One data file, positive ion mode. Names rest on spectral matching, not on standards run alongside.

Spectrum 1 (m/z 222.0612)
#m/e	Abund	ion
169.0130	148	C7H5O5+ (2 H2O + NH3 lost)
141.0184	477	C6H5O4+ (CH7NO3 lost)
125.0233	148	C6H5O3+ (CH7NO4 lost)
123.0076	692
113.0232	425	C5H5O3+
97.0283	1000	C5H5O2+
95.0126	581	C5H3O2+
91.0540	81
85.0283	310	C4H5O2+
69.0333	400	C4H5O+
60.0443	134
58.0651	120
57.0334	78	C3H5O+
55.9343	194
What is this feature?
Ion C7H12NO7+, likely [M+NH4]+ of C7H8O7; structure open. tR 1.0 min.

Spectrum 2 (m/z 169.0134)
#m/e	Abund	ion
123.0076	1000
97.0282	104	C5H5O2+ (C2O3 lost)
95.0126	767	C5H3O2+ (C2H2O3 lost)
79.0177	60	C5H3O+ (C2H2O4 lost)
69.0333	62	C4H5O+ (C3O4 lost)
68.9969	73	C3HO2+
51.0229	68	C4H3+
What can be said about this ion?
Ion formula C7H5O5+; adduct and structure open. tR 1.0 min.

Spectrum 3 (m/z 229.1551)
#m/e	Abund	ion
229.1548	148	precursor
142.0860	575	C7H12NO2+ (C4H9NO lost)
124.0754	42	C7H10NO+
114.0546	90	C5H8NO2+
70.0648	1000	C4H8N+
60.0805	236	C3H10N+
58.0649	184	C3H8N+
What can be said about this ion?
Ion formula C11H21N2O3+; adduct and structure open. tR 1.0 min.
Ranked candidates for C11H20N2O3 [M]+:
  0.30 Tmap, CC(C(=O)N1CCCC1C(=O)[O-])[N+](C)(C)C
  0.70 none of these

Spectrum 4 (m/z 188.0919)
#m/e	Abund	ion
146.0812	152	C6H12NO3+ (C2H2O lost)
142.1227	383
124.1120	184
101.0596	134	C5H9O2+ (C3H5NO2 lost)
100.0755	341	C5H10NO+ (C3H4O3 lost)
84.0806	539	C5H10N+
84.0442	116	C4H6NO+
83.0490	699	C5H7O+
82.0650	251	C5H8N+
67.0540	446	C5H7+
60.0442	590	C2H6NO+
56.0494	851	C3H6N+
55.9343	150
55.0541	1000	C4H7+
What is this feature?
Ion formula C8H14NO4+; adduct and structure open. tR 1.0 min.

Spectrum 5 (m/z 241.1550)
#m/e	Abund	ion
241.1550	758	precursor
196.0967	141	C10H14NO3+ (C2H7N lost)
147.9655	58
144.1016	60	C7H14NO2+ (C5H7NO lost)
129.9549	49
128.1067	259	C7H14NO+
105.9550	48
98.0961	79	C6H12N+
88.9521	89
84.0805	508	C5H10N+
70.9415	103
70.0648	123	C4H8N+
67.9543	47
58.0649	1000	C3H8N+
Annotation?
Ion formula C12H21N2O3+; adduct and structure open. Likely class: Carboxylic acids and derivatives. tR 1.0 min.
Ranked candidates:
  0.30 N,N-dimethyl-prolyl-proline, C[N+]1(C)CCCC1C(=O)N1CCCC1C(=O)O as [M]+
  0.03 CN(C)CCC=CC(=O)N1CCCC1C(=O)O as [M+H]+ (in silico)
  0.67 none of these

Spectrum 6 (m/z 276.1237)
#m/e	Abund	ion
208.8831	60
205.0719	43
205.0498	1000	C11H9O4+ (C4H9N lost)
190.0262	505	C10H6O4+•
180.8882	63
175.0391	128	C10H7O3+
162.0313	81
147.0445	96	C9H7O2+
129.9712	201
119.0493	49	C8H7O+
98.0600	352	C5H8NO+
70.0651	134	C4H8N+
Identity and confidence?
Ion C15H18NO4+, likely [M+H]+ of C15H17NO4; structure open. tR 1.1 min.
Ranked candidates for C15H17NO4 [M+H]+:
  0.49 COc1cc2c(cc1C=CC(=O)N1CCCC1)OCO2
  0.05 COc1cc(C=CC(=O)N2CCCC2)cc2c1OCO2
  0.46 none of these

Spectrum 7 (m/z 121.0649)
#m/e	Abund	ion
121.0648	84	precursor
103.0541	477	C8H7+ (H2O lost)
95.0490	1000	C6H7O+ (C2H2 lost)
93.0698	154	C7H9+ (CO lost)
91.0541	475	C7H7+ (CH2O lost)
77.0384	120	C6H5+ (C2H4O lost)
53.0385	79	C4H5+ (C4H4O lost)
51.0229	46	C4H3+ (C4H6O lost)
Identity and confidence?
Ion formula C8H9O+; adduct and structure open. tR 1.2 min.

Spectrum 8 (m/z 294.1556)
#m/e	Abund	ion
132.1018	451	C6H14NO2+
114.0911	1000	C6H12NO+
97.0283	41	C5H5O2+
90.0911	171	C4H12NO+
85.0281	98	C4H5O2+
73.0646	62	C4H9O+
72.0805	189	C4H10N+
72.0441	54	C3H6NO+
60.0442	43	C2H6NO+
Annotation?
Ion C12H24NO7+, likely [M+H]+ of C12H23NO7; structure open. Likely class: Organooxygen compounds. tR 1.2 min.
Ranked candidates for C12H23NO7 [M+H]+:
  0.16 CC(=O)NCCCCOC1OC(CO)C(O)C(O)C1O (in silico)
  0.84 none of these

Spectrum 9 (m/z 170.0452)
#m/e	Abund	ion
142.0498	96	C6H8NO3+ (CO lost)
114.0548	1000	C5H8NO2+ (C2O2 lost)
105.9549	52
93.0571	90
92.0491	41	C6H6N+ (CH2O4 lost)
87.0072	58	C3H3O3+ (C4H5NO lost)
69.9338	83
68.0494	47	C4H6N+
66.0336	280	C4H4N+
56.0494	320	C3H6N+
55.9343	79
54.0337	55	C3H4N+
Which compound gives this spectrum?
Ion formula C7H8NO4+; adduct and structure open. tR 1.2 min.

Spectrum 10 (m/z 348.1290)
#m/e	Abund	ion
151.0390	273	C8H7O3+
123.0440	1000	C7H7O2+
97.0284	55	C5H5O2+
85.0283	165	C4H5O2+
69.0333	44	C4H5O+
What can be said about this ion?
Ion formula C14H22NO9+; adduct and structure open. tR 1.3 min.

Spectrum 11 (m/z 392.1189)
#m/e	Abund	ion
195.0653	195	C10H11O4+
179.0340	142	C9H7O4+
167.0340	254	C8H7O4+
153.0546	358	C8H9O3+
151.0390	150	C8H7O3+
149.0597	308	C9H9O2+
149.0233	1000	C8H5O3+
139.0390	365	C7H7O3+
137.0233	534	C7H5O3+
115.0388	187	C5H7O3+
111.0440	116	C6H7O2+
97.0282	154	C5H5O2+
85.0282	203	C4H5O2+
69.0333	134	C4H5O+
Best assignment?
Ion formula probably C15H22NO11+. tR 1.3 min.

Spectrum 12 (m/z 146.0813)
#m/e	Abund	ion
118.0859	69	C5H12NO2+ (CO lost)
100.9566	46
100.0755	941	C5H10NO+ (CH2O2 lost)
90.9479	41
86.0599	250	C4H8NO+ (C2H4O2 lost)
82.0649	1000	C5H8N+ (CH2O2 + H2O lost)
77.9407	62
74.0600	44	C3H8NO+ (C3H4O2 lost)
72.9370	76
72.0807	73	C4H10N+ (C2H2O3 lost)
59.9301	72
56.0494	181	C3H6N+ (C3H6O3 lost)
55.9344	54
What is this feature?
Ion formula C6H12NO3+; adduct and structure open. Likely class: Carboxylic acids and derivatives. tR 1.3 min.

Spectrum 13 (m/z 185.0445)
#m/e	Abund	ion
185.0447	59	precursor
167.0340	1000	C8H7O4+ (H2O lost)
155.0338	99	C7H7O4+ (CH2O lost)
137.0233	68	C7H5O3+ (CH4O2 lost)
121.0282	918	C7H5O2+ (CH2O2 + H2O lost)
116.9718	126
109.0282	501	C6H5O2+ (C2H4O3 lost)
93.0332	144	C6H5O+ (C2H4O4 lost)
83.0489	87	C5H7O+
81.0332	224	C5H5O+
67.0540	139	C5H7+
65.0384	632	C5H5+
55.0541	81	C4H7+
53.0384	502	C4H5+
Identity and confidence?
Ion C8H9O5+, likely [M+H]+ of C8H8O5; structure open. tR 1.3 min.

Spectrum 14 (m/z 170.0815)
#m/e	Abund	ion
128.9719	152
124.0764	167	C7H10NO+ (CH2O2 lost)
118.9636	125
105.9557	289
96.0813	861	C6H10N+ (C2H2O3 lost)
93.0579	370	C6H7N+•
92.0499	201	C6H6N+ (C2H6O3 lost)
87.9450	240
84.0448	1000	C4H6NO+ (C4H6O2 lost)
81.0703	94	C6H9+ (C2H3NO3 lost)
69.9343	351
68.0497	187	C4H6N+
56.0498	437	C3H6N+
55.9347	267
Annotation?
Ion formula C8H12NO3+; adduct and structure open. tR 1.3 min.
Ranked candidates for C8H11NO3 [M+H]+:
  0.10 prop-2-enyl (2S)-5-oxopyrrolidine-2-carboxylate, C=CCOC(=O)C1CCC(=O)N1
  0.08 1-cyclopropyl-5-oxopyrrolidine-2-carboxylic acid, O=C(O)C1CCC(=O)N1C1CC1
  0.82 none of these

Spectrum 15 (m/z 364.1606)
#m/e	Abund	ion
149.0598	450	C9H9O2+
127.0388	55	C6H7O3+
123.0440	1000	C7H7O2+
121.0647	486	C8H9O+
97.0283	86	C5H5O2+
85.0282	329	C4H5O2+
81.0333	43	C5H5O+
69.0333	66	C4H5O+
Identity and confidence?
Ion C15H26NO9+, likely [M+NH4]+ of C15H22O9; structure open. tR 1.5 min.

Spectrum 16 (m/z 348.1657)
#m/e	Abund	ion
127.0392	64	C6H7O3+
109.0286	41	C6H5O2+
107.0498	1000	C7H7O+
97.0288	151	C5H5O2+
85.0288	481	C4H5O2+
81.0338	52	C5H5O+
69.0338	86	C4H5O+
61.0286	53	C2H5O2+
Identity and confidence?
Ion C15H26NO8+, likely [M+NH4]+ of C15H22O8; structure open. tR 1.5 min.

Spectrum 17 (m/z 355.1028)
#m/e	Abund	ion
163.0391	1000	C9H7O3+
145.0285	107	C9H5O2+
139.0390	45
135.0441	473	C8H7O2+
131.0490	61
117.0333	49	C8H5O+
Annotation?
Level 2: Chlorogenic Acid | C16H18O9 | [M+H]+ | O=C(C=Cc1ccc(O)c(O)c1)OC1CC(O)(C(=O)O)CC(O)C1O Could also be Cryptochlorogenic acid (O=C(C=Cc1ccc(O)c(O)c1)OC1C(O)CC(O)(C(=O)O)CC1O). (Organic oxygen compounds / Organooxygen compounds). tR 1.5 min.

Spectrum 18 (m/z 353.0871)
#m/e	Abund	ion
349.1311	46
316.1393	43
278.0345	43
179.0337	115	C9H7O4+
177.0921	63
161.0236	444	C9H5O3+
149.0591	44	C9H9O2+
137.0234	1000	C7H5O3+
129.0553	43	C6H9O3+
111.0440	122	C6H7O2+
93.0334	50	C6H5O+
83.0492	71	C5H7O+
68.9969	63	C3HO2+
67.0541	65	C5H7+
Annotation?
Ion C16H17O9+, likely [M+H]+ of C16H16O9; structure open. tR 1.5 min.
Ranked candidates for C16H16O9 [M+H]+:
  0.33 Chlorogenoquinone (Not validated), O=C(C=CC1=CC(=O)C(=O)C=C1)OC1CC(O)(C(=O)O)CC(O)C1O
  0.67 none of these

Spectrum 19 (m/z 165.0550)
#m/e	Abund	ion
147.0441	413	C9H7O2+ (H2O lost)
119.0491	772	C8H7O+ (CH2O2 lost)
118.9625	45
91.0541	1000	C7H7+ (C2H2O3 lost)
67.0540	47	C5H7+ (C4H2O3 lost)
65.0384	87	C5H5+
What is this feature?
Ion formula C9H9O3+; adduct and structure open. Likely class: Cinnamic acids and derivatives. May be an in-source fragment. tR 1.6 min.

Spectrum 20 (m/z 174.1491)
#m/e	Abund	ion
174.1492	106	precursor
73.0282	41	C3H5O2+
60.0806	287	C3H10N+
59.0728	588
58.0650	1000	C3H8N+
Identity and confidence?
Ion C9H20NO2+, likely [M+H]+ of C9H19NO2; structure open. Likely class: Carboxylic acids and derivatives. tR 1.6 min.
Ranked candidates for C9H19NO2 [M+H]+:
  0.25 [(1S)-1-carboxy-3-methylbutyl]-trimethylazanium, CC(C)CC(C(=O)[O-])[N+](C)(C)C
  0.03 1-carboxypentyl(trimethyl)azanium, CCCCC(C(=O)[O-])[N+](C)(C)C (in silico)
  0.72 none of these

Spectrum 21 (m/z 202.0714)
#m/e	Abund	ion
132.9691	48
116.0705	1000	C5H10NO2+ (C3H2O3 lost)
115.9486	80
98.0599	156	C5H8NO+
90.9475	95
88.0754	60	C4H10NO+
87.0074	67	C3H3O3+
72.9370	130
71.0490	178	C4H7O+
70.0649	111	C4H8N+
55.9343	179
55.0541	82	C4H7+
Annotation?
Ion formula C8H12NO5+; adduct and structure open. tR 1.7 min.

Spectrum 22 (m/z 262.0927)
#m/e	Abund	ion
134.0812	98	C5H12NO3+
130.0862	361	C6H12NO2+
117.0546	64	C5H9O3+
116.0706	519	C5H10NO2+
98.0600	185	C5H8NO+
88.0755	283	C4H10NO+
71.0490	387	C4H7O+
70.0650	1000	C4H8N+
Annotation?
Ion C10H16NO7+, likely [M+H]+ of C10H15NO7; structure open. tR 1.8 min.

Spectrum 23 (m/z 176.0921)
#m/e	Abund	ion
88.0755	136	C4H10NO+ (C3H4O3 lost)
78.9971	60
71.0490	1000	C4H7O+
70.0649	667	C4H8N+
What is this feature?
Ion C7H14NO4+, likely [M+H]+ of C7H13NO4; structure open. tR 1.8 min.
Ranked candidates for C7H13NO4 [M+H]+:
  0.14 5-acetamido-2-hydroxypentanoic acid, CC(=O)NCCCC(O)C(=O)O
  0.08 2-acetamido-5-hydroxypentanoic acid, CC(=O)NC(CCCO)C(=O)O (in silico)
  0.78 none of these

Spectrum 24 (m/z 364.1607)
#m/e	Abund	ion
149.0598	466	C9H9O2+
127.0388	44	C6H7O3+
123.0440	1000	C7H7O2+
121.0646	532	C8H9O+
109.0284	40	C6H5O2+
97.0284	109	C5H5O2+
85.0282	254	C4H5O2+
81.0335	43	C5H5O+
69.0332	46	C4H5O+
Identity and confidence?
Ion C15H26NO9+, likely [M+NH4]+ of C15H22O9; structure open. tR 1.8 min.

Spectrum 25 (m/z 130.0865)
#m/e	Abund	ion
130.0865	42	precursor
115.9701	95
97.0075	393
88.9522	197
84.0806	980	C5H10N+ (CH2O2 lost)
84.0442	1000	C4H6NO+ (C2H6O lost)
78.9968	667
74.0964	45	C4H12N+ (C2O2 lost)
71.0490	151	C4H7O+ (C2H5NO lost)
70.9416	343
70.0650	160	C4H8N+ (C2H4O2 lost)
60.9863	92
57.0698	362	C4H9+ (C2H3NO2 lost)
56.0494	276	C3H6N+ (C3H6O2 lost)
Best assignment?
Ion formula C6H12NO2+; adduct and structure open. tR 1.8 min.
Ranked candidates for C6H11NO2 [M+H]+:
  0.27 Pipecolic acid, O=C(O)C1CCCCN1
  0.04 2-iminohexanoic acid, CCCCC(=N)C(=O)O
  0.03 2-imino-3-methylpentanoic acid, CCC(C)C(=N)C(=O)O
  0.66 none of these

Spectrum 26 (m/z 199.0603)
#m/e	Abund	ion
153.0557	60
135.0450	238
113.9644	80
107.0498	559	C7H7O+ (C2H4O4 lost)
97.0653	97	C6H9O+
95.0497	259	C6H7O+
83.0496	78	C5H7O+
81.0703	112	C6H9+
79.0546	1000	C6H7+
77.0390	299	C6H5+
74.0968	342
67.0546	128	C5H7+
55.9347	79
55.0546	66	C4H7+
Annotation?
Ion C9H11O5+, likely [M+H]+ of C9H10O5; structure open. tR 1.8 min.

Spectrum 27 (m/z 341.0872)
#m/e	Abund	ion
163.0756	73	C10H11O2+
163.0391	1000	C9H7O3+
145.0285	106	C9H5O2+
135.0437	138	C8H7O2+
Identity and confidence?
Ion formula C15H17O9+; adduct and structure open. tR 1.8 min.

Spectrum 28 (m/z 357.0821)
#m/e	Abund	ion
179.0343	292	C9H7O4+
161.0233	494	C9H5O3+
151.0390	172	C8H7O3+
147.0448	99	C9H7O2+
137.0599	84	C8H9O2+
135.0441	692	C8H7O2+
133.0287	142	C8H5O2+
125.0233	258	C6H5O3+
123.0439	1000	C7H7O2+
115.0389	216	C5H7O3+
107.0489	140	C7H7O+
97.0282	527	C5H5O2+
85.0281	277	C4H5O2+
69.0332	392	C4H5O+
What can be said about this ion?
Ion formula C15H17O10+; adduct and structure open. tR 1.9 min.

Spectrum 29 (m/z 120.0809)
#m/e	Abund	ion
120.0807	219	precursor
103.0540	1000	C8H7+ (NH3 lost)
95.0489	295
93.0697	103	C7H9+ (HCN lost)
91.0540	195	C7H7+ (CH3N lost)
What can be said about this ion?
Ion formula C8H10N+; adduct and structure open. tR 1.9 min.

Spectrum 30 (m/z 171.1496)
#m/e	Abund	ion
126.9561	79
118.9544	54
101.9518	47
100.1119	146	C6H14N+ (C3H5NO lost)
89.0707	159	C3H9N2O+ (C6H10 lost)
88.9521	149
83.0853	169	C6H11+ (C3H8N2O lost)
82.9332	50
78.9966	83
72.0442	1000	C3H6NO+ (C6H13N lost)
71.9495	53
70.9417	219
55.0541	483	C4H7+
53.9389	528
What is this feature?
Ion C9H19N2O+, likely [M+H]+ of C9H18N2O; structure open. tR 2.0 min.
Ranked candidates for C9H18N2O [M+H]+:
  0.39 3-Cyclohexyl-1,1-dimethylurea, CN(C)C(=O)NC1CCCCC1
  0.61 none of these

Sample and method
Sample origin: Piper
Acquired on: Orbitrap ID-X
Preparation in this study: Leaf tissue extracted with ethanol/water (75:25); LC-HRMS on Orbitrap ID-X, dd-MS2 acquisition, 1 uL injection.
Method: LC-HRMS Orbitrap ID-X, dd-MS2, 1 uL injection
Material: leaf
Extract: ethanol/water 75:25
Title: Piper Plants LC-HRMS Screening
